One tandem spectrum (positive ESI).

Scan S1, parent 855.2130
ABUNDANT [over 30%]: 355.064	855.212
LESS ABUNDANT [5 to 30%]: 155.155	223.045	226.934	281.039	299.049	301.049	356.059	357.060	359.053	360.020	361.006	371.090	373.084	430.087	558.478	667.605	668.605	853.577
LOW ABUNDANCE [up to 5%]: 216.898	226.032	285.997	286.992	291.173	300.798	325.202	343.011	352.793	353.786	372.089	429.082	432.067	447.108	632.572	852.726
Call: Fragments: 373.084 C24H14NaO3+, 359.053 C19H12NaO6+, 357.060 C18H13O8+, 355.064 C13H16NaO10+, 291.173 C21H23O+, 223.045 C7H11O8+. Composition C42H40NaO18+; not identified further. RT 10.2 min.

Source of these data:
Species: Sarcophyton trocheliophorum
Mass spectrometer: maXis
Run details: latitude and longitude as deposited: 7.26 N, 134.52 E; method: C18 reverse phase, ESI positive, maXis; extract: dichloromethane-methanol (1:1); material: soft coral tissue, dried
Study: Sarcophyton coral samples from Palau
Tags: coral
Repository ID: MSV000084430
